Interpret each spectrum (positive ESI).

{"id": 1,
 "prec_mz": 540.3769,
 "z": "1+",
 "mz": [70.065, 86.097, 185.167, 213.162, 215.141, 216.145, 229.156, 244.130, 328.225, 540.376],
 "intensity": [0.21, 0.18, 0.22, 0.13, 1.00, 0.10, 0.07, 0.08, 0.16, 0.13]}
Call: Ion C27H50N5O6+, likely [M+H]+ of C27H49N5O6; structure open. Likely class: Polypeptides. Estimated probability 0.99. Retention time: 5.8 min.
Fragment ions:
  70.065 = C4H8N+
  86.097 = C5H12N+
  185.167 = C10H21N2O+
  213.162 = C11H21N2O2+
  215.141 = C10H19N2O3+
  244.130 = C10H18N3O4+
  328.225 = C16H30N3O4+
  540.376 = C27H50N5O6+ (precursor)

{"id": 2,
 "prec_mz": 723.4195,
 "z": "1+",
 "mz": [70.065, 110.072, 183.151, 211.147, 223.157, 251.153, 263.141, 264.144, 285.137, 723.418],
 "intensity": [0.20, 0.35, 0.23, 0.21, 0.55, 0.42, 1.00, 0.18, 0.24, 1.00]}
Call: Ion C37H55N8O7+, likely [M+H]+ of C37H54N8O7; structure open. Estimated probability 0.96. Retention time: 5.9 min.
Fragment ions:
  70.065 = C4H8N+
  110.072 = C5H8N3+
  223.157 = C11H19N4O+
  263.141 = C14H19N2O3+
  723.418 = C37H55N8O7+ (precursor)

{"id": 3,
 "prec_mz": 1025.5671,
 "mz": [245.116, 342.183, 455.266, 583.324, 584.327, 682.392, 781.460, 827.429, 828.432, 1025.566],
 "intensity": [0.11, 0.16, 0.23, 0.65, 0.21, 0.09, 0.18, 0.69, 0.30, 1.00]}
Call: Not annotated. Retention time: 5.9 min.

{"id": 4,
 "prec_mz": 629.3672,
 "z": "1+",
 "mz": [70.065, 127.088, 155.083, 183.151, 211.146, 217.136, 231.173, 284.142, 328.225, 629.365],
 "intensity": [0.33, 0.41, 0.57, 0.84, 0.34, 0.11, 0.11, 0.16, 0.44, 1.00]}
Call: Ion C32H49N6O7+, likely [M+H]+ of C32H48N6O7; structure open. Likely class: Polypeptides. Estimated probability 1.00. Retention time: 5.9 min.
Possible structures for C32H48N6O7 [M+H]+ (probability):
  0.44 CCC(C)C(NC(=O)C1CCCN1C(=O)C(Cc1ccccc1)NC(=O)C1CCCN1C(=O)CN)C(=O)NC(C(=O)O)C(C)C
  0.07 CC(C)CC(NC(=O)C1CCCN1C(=O)C(Cc1ccccc1)NC(=O)C1CCCN1C(=O)CN)C(=O)NC(C(=O)O)C(C)C (in silico)
  0.49 none of these
Fragment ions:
  70.065 = C4H8N+
  127.088 = C6H11N2O+
  155.083 = C7H11N2O2+
  211.146 = C11H19N2O2+
  217.136 = C13H17N2O+
  231.173 = C11H23N2O3+
  284.142 = C16H18N3O2+
  328.225 = C16H30N3O4+
  629.365 = C32H49N6O7+ (precursor)

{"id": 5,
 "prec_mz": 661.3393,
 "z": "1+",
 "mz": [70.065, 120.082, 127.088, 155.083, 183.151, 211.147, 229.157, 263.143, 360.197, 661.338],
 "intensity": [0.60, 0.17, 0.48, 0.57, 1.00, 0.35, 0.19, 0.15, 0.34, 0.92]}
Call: Ion C32H49N6O7S+, likely [M+H]+ of C32H48N6O7S; structure open. Likely class: Polypeptides. Estimated probability 0.95. Retention time: 6.0 min.
Possible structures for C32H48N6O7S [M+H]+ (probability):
  0.16 CSCCC(NC(=O)C(CC(C)C)NC(=O)C1CCCN1C(=O)C(Cc1ccccc1)NC(=O)C1CCCN1C(=O)CN)C(=O)O (in silico)
  0.05 CCC(C)C(NC(=O)C1CCCN1C(=O)C(Cc1ccccc1)NC(=O)C1CCCN1C(=O)CN)C(=O)NC(CCSC)C(=O)O (in silico)
  0.79 none of these
Fragment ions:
  70.065 = C4H8N+
  120.082 = C8H10N+
  127.088 = C6H11N2O+
  155.083 = C7H11N2O2+
  661.338 = C32H49N6O7S+ (precursor)

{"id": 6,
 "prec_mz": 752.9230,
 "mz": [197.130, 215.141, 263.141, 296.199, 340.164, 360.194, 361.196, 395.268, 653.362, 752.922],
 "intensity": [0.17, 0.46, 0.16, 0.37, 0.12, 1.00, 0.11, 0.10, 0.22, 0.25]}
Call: Unassigned. Retention time: 6.1 min.

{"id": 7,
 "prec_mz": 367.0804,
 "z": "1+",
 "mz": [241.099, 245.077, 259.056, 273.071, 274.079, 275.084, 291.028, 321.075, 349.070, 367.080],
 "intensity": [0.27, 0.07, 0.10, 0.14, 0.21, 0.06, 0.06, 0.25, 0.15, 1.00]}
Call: Ion C16H19N2O4S2+, likely [M+H]+ of C16H18N2O4S2; structure open. Estimated probability 0.93. Retention time: 6.2 min.
Fragment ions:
  241.099 = C14H13N2O2+
  245.077 = C13H13N2OS+
  273.071 = C14H13N2O2S+
  274.079 = C14H14N2O2S+•
  291.028 = C13H11N2O2S2+
  321.075 = C15H17N2O2S2+
  349.070 = C16H17N2O3S2+
  367.080 = C16H19N2O4S2+ (precursor)

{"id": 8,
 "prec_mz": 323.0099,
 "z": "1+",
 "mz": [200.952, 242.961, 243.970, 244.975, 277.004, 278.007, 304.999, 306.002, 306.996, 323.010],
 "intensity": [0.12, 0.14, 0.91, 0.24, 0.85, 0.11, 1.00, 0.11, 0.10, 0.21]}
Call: Ion C11H15O5S3+, likely [M+H]+ of C11H14O5S3; structure open. Estimated probability 0.95. Retention time: 6.3 min.
Fragment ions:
  200.952 = C7H5OS3+
  242.961 = C9H7O2S3+
  243.970 = C9H8O2S3+•
  277.004 = C10H13O3S3+
  304.999 = C11H13O4S3+
  323.010 = C11H15O5S3+ (precursor)

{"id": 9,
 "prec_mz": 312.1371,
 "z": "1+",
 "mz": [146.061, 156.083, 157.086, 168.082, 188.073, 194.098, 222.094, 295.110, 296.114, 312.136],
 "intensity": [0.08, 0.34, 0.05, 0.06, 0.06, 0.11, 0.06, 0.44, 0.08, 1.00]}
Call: Ion formula C17H18N3O3+; adduct and structure open. Estimated probability 0.99. Retention time: 6.6 min.
Fragment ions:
  146.061 = C9H8NO+
  156.083 = C11H10N+
  168.082 = C12H10N+
  194.098 = C14H12N+
  222.094 = C15H12NO+
  295.110 = C17H15N2O3+
  312.136 = C17H18N3O3+ (precursor)

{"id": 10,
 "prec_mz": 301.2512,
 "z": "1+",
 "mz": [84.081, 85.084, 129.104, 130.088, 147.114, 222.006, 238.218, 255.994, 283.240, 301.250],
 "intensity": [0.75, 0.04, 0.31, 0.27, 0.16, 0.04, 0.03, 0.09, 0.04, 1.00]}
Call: Ion formula C16H33N2O3+; adduct and structure open. Likely class: Carboxylic acids and derivatives. Estimated probability 1.00. Retention time: 7.1 min.
Fragment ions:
  84.081 = C5H10N+
  129.104 = C6H13N2O+
  130.088 = C6H12NO2+
  147.114 = C6H15N2O2+
  238.218 = C15H28NO+
  283.240 = C16H31N2O2+
  301.250 = C16H33N2O3+ (precursor)

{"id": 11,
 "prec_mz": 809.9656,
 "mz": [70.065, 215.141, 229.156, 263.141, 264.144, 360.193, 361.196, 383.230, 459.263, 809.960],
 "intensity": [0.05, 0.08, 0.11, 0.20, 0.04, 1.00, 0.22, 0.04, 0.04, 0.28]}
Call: Unassigned. Retention time: 7.2 min.

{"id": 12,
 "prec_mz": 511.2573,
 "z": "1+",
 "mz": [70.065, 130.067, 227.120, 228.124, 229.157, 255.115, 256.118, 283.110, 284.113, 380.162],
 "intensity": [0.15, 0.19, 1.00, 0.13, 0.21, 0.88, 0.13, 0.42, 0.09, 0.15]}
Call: Ion C27H35N4O6+, likely [M+H]+ of C27H34N4O6; structure open. Estimated probability 0.97. Retention time: 7.2 min.
Fragment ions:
  70.065 = C4H8N+
  130.067 = C9H8N+
  227.120 = C14H15N2O+
  255.115 = C15H15N2O2+
  283.110 = C16H15N2O3+
  380.162 = C21H22N3O4+

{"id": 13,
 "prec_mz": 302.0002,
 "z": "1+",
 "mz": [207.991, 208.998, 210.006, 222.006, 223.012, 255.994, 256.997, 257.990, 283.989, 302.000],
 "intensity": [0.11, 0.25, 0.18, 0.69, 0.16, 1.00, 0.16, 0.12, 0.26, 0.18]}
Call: Ion C11H12NO3S3+, likely [M+H]+ of C11H11NO3S3; structure open. Estimated probability 0.98. Retention time: 7.3 min.
Fragment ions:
  207.991 = C9H6NOS2+
  208.998 = C9H7NOS2+•
  210.006 = C9H8NOS2+
  222.006 = C10H8NOS2+
  255.994 = C10H10NOS3+
  283.989 = C11H10NO2S3+
  302.000 = C11H12NO3S3+ (precursor)

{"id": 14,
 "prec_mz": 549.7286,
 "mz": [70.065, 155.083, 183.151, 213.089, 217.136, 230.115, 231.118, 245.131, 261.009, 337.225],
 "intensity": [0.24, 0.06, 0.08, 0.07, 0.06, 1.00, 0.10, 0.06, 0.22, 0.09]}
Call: No confident match or formula. Retention time: 7.4 min.

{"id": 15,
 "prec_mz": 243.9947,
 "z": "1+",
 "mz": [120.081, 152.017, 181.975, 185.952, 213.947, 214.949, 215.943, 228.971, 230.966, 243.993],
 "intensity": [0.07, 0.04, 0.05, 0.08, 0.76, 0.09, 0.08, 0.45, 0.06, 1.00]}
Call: Ion C9H10NOS3+, likely [M+H]+ of C9H9NOS3; structure open. Estimated probability 0.99. Retention time: 7.4 min.
Possible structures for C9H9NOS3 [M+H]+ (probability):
  0.08 CSc1nc2ccc(O)c(SC)c2s1 (in silico)
  0.05 CSc1cc(O)c2nc(SC)sc2c1 (in silico)
  0.03 CSc1nc2c(SC)cc(O)cc2s1 (in silico)
  0.84 none of these
Fragment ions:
  120.081 = C8H10N+
  152.017 = C7H6NOS+
  213.947 = C7H4NOS3+
  228.971 = C8H7NOS3+•
  243.993 = C9H10NOS3+ (precursor)

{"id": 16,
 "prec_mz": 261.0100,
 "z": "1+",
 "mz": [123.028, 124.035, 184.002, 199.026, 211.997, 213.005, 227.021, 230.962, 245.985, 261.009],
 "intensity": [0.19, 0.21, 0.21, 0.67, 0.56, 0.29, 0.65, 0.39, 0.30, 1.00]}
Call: Ion C10H13O2S3+, likely [M+H]+ of C10H12O2S3; structure open. Likely class: Organooxygen compounds. Estimated probability 1.00. Retention time: 7.5 min.
Possible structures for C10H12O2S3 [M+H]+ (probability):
  0.30 CSC1=C(C)C(=O)C(SC)=C(SC)C1=O
  0.03 CSC1=C(C)C(SC)=C(SC)C(=O)C1=O (in silico)
  0.67 none of these
Fragment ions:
  123.028 = C7H7S+
  124.035 = C7H8S+•
  184.002 = C8H8OS2+•
  199.026 = C9H11OS2+
  211.997 = C9H8O2S2+•
  213.005 = C9H9O2S2+
  227.021 = C10H11O2S2+
  230.962 = C8H7O2S3+
  245.985 = C9H10O2S3+•
  261.009 = C10H13O2S3+ (precursor)

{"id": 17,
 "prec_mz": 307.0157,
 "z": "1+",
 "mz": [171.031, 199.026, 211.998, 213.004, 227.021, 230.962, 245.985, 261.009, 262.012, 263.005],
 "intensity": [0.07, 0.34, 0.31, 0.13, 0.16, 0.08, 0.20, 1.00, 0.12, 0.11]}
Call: [M+H]+ of C11H14O4S3; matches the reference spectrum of Oc1c(SC)c(CC(=O)O)c(O)c(SC)c1SC. Retention time: 7.5 min.
Fragment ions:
  171.031 = C8H11S2+
  199.026 = C9H11OS2+
  211.998 = C9H8O2S2+•
  213.004 = C9H9O2S2+
  227.021 = C10H11O2S2+
  230.962 = C8H7O2S3+
  245.985 = C9H10O2S3+•
  261.009 = C10H13O2S3+

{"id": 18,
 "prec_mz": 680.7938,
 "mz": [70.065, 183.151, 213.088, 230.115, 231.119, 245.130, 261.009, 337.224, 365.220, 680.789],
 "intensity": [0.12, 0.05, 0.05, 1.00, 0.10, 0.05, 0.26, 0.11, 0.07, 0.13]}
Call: Unknown. Retention time: 7.6 min.

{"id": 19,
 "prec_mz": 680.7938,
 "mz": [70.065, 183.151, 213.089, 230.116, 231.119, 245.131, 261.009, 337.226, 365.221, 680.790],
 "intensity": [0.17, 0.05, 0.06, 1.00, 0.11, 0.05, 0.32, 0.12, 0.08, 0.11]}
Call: Unassigned. Retention time: 7.7 min.

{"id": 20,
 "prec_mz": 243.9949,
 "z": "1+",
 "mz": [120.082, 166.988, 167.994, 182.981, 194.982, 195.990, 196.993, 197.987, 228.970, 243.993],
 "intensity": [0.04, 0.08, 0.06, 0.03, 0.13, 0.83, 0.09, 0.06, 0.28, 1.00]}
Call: Ion C9H10NOS3+, likely [M+H]+ of C9H9NOS3; structure open. Likely class: Benzothiazoles. Estimated probability 0.98. Retention time: 7.9 min.
Possible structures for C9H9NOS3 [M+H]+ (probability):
  0.07 CSc1c(O)cc2scnc2c1SC (in silico)
  0.04 CSc1nc2ccc(O)c(SC)c2s1 (in silico)
  0.89 none of these
Fragment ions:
  120.082 = C8H10N+
  167.994 = C7H6NS2+
  194.982 = C8H5NOS2+•
  195.990 = C8H6NOS2+
  228.970 = C8H7NOS3+•
  243.993 = C9H10NOS3+ (precursor)

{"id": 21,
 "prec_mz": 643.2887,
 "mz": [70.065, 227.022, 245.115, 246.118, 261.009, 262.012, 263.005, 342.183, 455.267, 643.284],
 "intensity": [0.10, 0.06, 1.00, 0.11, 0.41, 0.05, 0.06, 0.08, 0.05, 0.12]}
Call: Not annotated. Retention time: 8.2 min.

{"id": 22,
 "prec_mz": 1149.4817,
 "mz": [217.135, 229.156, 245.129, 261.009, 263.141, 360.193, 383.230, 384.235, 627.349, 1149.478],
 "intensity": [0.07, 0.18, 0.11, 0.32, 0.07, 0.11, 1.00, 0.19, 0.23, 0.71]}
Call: Not annotated. Retention time: 8.3 min.

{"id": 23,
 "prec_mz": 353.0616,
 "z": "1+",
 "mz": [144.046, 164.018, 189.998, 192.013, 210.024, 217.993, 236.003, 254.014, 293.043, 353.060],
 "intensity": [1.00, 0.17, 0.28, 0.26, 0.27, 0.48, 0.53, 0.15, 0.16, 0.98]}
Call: Ion C18H13N2O4S+, likely [M+H]+ of C18H12N2O4S; structure open. Estimated probability 0.98. Retention time: 8.3 min.
Fragment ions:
  144.046 = C9H6NO+
  164.018 = C8H6NOS+
  192.013 = C9H6NO2S+
  210.024 = C9H8NO3S+
  236.003 = C10H6NO4S+
  353.060 = C18H13N2O4S+ (precursor)

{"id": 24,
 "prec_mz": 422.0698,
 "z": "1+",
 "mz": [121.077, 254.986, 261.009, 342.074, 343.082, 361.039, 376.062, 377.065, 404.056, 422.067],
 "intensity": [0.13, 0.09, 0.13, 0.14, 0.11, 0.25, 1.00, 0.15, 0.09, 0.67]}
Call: Formula C15H9F2N7O6 ([M+H]+), rings plus double bonds: 14. No structure assigned. Retention time: 8.5 min.
Fragment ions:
  342.074 = C14H9FN7O3+
  343.082 = C14H10FN7O3+•
  376.062 = C14H8F2N7O4+
  404.056 = C15H8F2N7O5+
  422.067 = C15H10F2N7O6+ (precursor)

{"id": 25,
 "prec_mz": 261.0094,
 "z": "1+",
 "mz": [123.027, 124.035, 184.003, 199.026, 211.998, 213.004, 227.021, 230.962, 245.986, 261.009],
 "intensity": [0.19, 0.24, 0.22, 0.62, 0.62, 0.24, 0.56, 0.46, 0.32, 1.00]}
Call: Ion formula C10H13O2S3+; adduct and structure open. Likely class: Organooxygen compounds. Estimated probability 1.00. Retention time: 9.0 min.
Fragment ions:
  123.027 = C7H7S+
  124.035 = C7H8S+•
  184.003 = C8H8OS2+•
  199.026 = C9H11OS2+
  211.998 = C9H8O2S2+•
  227.021 = C10H11O2S2+
  230.962 = C8H7O2S3+
  245.986 = C9H10O2S3+•
  261.009 = C10H13O2S3+ (precursor)

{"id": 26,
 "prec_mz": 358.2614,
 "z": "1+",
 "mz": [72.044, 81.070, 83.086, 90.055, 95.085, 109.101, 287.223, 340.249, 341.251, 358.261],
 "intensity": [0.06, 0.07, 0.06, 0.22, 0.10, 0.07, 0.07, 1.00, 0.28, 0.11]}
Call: Ion C19H36NO5+, likely [M+H]+ of C19H35NO5; structure open. Estimated probability 0.98. Retention time: 9.7 min.
Possible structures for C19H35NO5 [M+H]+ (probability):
  0.17 O=C(O)CCCCCCCCCCCCCCC(=O)NCCC(=O)O (in silico)
  0.83 none of these
Fragment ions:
  72.044 = C3H6NO+
  81.070 = C6H9+
  83.086 = C6H11+
  90.055 = C3H8NO2+
  95.085 = C7H11+
  109.101 = C8H13+
  287.223 = C16H31O4+
  340.249 = C19H34NO4+
  358.261 = C19H36NO5+ (precursor)

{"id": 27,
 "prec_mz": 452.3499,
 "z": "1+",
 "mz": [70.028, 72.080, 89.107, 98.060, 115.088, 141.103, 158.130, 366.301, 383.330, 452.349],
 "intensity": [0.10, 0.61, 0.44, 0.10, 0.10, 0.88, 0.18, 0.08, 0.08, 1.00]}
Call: Level 4: C25H45N3O4 | [M+H]+. Retention time: 9.7 min.
Fragment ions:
  70.028 = C3H4NO+
  72.080 = C4H10N+
  89.107 = C4H13N2+
  98.060 = C5H8NO+
  115.088 = C5H11N2O+
  141.103 = C7H13N2O+
  158.130 = C7H16N3O+
  366.301 = C22H40NO3+
  383.330 = C22H43N2O3+
  452.349 = C25H46N3O4+ (precursor)

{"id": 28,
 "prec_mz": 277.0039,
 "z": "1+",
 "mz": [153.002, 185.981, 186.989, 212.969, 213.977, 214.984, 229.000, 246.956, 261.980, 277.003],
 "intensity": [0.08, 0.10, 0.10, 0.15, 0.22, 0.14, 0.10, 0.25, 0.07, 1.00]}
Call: Ion C10H13O3S3+, likely [M+H]+ of C10H12O3S3; structure open. Estimated probability 0.96. Retention time: 9.8 min.
Fragment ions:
  153.002 = C7H5O2S+
  185.981 = C7H6O2S2+•
  186.989 = C7H7O2S2+
  212.969 = C8H5O3S2+
  213.977 = C8H6O3S2+•
  214.984 = C8H7O3S2+
  229.000 = C9H9O3S2+
  246.956 = C8H7O3S3+
  261.980 = C9H10O3S3+•
  277.003 = C10H13O3S3+ (precursor)

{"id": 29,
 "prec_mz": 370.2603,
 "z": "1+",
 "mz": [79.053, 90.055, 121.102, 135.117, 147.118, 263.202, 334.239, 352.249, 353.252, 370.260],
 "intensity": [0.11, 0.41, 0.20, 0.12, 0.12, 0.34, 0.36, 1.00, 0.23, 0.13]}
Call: Ion formula C20H36NO5+; adduct and structure open. Estimated probability 0.99. Retention time: 9.8 min.
Fragment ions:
  79.053 = C6H7+
  90.055 = C3H8NO2+
  121.102 = C9H13+
  135.117 = C10H15+
  147.118 = C11H15+
  263.202 = C17H27O2+
  334.239 = C20H32NO3+
  352.249 = C20H34NO4+
  370.260 = C20H36NO5+ (precursor)

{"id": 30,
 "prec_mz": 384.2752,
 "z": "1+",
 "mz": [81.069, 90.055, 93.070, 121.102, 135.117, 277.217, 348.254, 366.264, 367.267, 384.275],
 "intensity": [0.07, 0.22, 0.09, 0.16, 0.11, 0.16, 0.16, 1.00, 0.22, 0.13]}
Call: Ion C21H38NO5+, likely [M+H]+ of C21H37NO5; structure open. Estimated probability 0.91. Retention time: 10.4 min.
Fragment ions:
  81.069 = C6H9+
  90.055 = C3H8NO2+
  93.070 = C7H9+
  121.102 = C9H13+
  135.117 = C10H15+
  277.217 = C18H29O2+
  348.254 = C21H34NO3+
  366.264 = C21H36NO4+
  384.275 = C21H38NO5+ (precursor)

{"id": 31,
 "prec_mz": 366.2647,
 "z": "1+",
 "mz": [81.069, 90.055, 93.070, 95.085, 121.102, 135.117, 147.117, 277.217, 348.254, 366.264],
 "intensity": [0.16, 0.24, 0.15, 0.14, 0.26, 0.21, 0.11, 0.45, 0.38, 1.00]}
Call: Ion formula C21H36NO4+; adduct and structure open. Estimated probability 0.99. Retention time: 10.4 min.
Fragment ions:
  81.069 = C6H9+
  90.055 = C3H8NO2+
  93.070 = C7H9+
  95.085 = C7H11+
  121.102 = C9H13+
  135.117 = C10H15+
  147.117 = C11H15+
  277.217 = C18H29O2+
  348.254 = C21H34NO3+
  366.264 = C21H36NO4+ (precursor)

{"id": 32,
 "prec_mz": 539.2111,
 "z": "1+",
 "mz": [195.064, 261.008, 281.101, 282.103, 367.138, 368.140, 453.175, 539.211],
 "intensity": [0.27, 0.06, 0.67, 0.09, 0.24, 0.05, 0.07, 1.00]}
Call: Ion formula C24H36NaO12+; adduct and structure open. Estimated probability 1.00. Retention time: 10.4 min.
Fragment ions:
  195.064 = C8H12NaO4+
  261.008 = C5H9O12+
  281.101 = C12H18NaO6+
  367.138 = C16H24NaO8+
  539.211 = C24H36NaO12+ (precursor)

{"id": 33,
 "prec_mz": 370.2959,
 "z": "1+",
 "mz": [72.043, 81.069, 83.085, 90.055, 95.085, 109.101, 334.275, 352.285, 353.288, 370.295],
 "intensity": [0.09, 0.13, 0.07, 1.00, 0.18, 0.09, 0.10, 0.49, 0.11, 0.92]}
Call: Ion formula C21H40NO4+; adduct and structure open. Estimated probability 1.00. Retention time: 10.6 min.
Fragment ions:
  81.069 = C6H9+
  83.085 = C6H11+
  90.055 = C3H8NO2+
  95.085 = C7H11+
  109.101 = C8H13+
  334.275 = C21H36NO2+
  352.285 = C21H38NO3+
  370.295 = C21H40NO4+ (precursor)

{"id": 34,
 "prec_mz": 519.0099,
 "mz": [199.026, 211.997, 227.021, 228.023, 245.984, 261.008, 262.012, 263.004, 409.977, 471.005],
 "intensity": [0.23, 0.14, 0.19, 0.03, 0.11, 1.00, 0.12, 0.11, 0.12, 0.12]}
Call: Not annotated. Retention time: 10.7 min.

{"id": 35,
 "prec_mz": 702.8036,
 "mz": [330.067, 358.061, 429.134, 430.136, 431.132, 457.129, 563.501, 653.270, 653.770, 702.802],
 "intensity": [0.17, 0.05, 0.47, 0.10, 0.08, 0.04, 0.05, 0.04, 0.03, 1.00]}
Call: Unassigned. Retention time: 11.0 min.

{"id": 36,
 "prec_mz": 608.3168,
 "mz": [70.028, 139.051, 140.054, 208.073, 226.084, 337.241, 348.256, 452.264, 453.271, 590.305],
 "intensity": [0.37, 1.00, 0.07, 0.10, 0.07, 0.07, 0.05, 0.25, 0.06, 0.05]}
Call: Unassigned. Retention time: 11.1 min.

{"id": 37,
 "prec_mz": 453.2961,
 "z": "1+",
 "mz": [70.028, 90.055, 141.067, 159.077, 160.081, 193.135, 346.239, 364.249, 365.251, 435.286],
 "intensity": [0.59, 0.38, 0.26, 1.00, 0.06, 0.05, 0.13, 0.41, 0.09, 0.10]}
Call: Ion formula C24H41N2O6+; adduct and structure open. Likely class: Carboxylic acids and derivatives. Estimated probability 0.94. Retention time: 11.3 min.
Fragment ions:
  90.055 = C3H8NO2+
  141.067 = C6H9N2O2+
  159.077 = C6H11N2O3+
  193.135 = C11H17N2O+
  346.239 = C21H32NO3+
  364.249 = C21H34NO4+
  435.286 = C24H39N2O5+

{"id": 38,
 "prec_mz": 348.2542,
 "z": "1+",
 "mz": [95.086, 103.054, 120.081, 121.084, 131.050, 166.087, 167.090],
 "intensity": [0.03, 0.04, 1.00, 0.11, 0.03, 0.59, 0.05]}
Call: [M+H]+, C21H33NO3, CCCCCCCCCCCC(=O)NC(Cc1ccccc1)C(=O)O, N-Dodecanoylphenylalanine [level 2] The spectrum does not place double bonds or branches. Retention time: 12.9 min.
Fragment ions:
  95.086 = C7H11+
  103.054 = C8H7+
  120.081 = C8H10N+
  131.050 = C9H7O+
  166.087 = C9H12NO2+

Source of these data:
Source: Burkholderia
Mass spectrometer: impact
Extract: solid-phase extraction
Time: 24 h
Medium: LB
Strain: Burkholderia cenocepacia J2315
Data set: Burkholderia trimethoprim LB
Tags: Burkholderia, Trimethoprim
MassIVE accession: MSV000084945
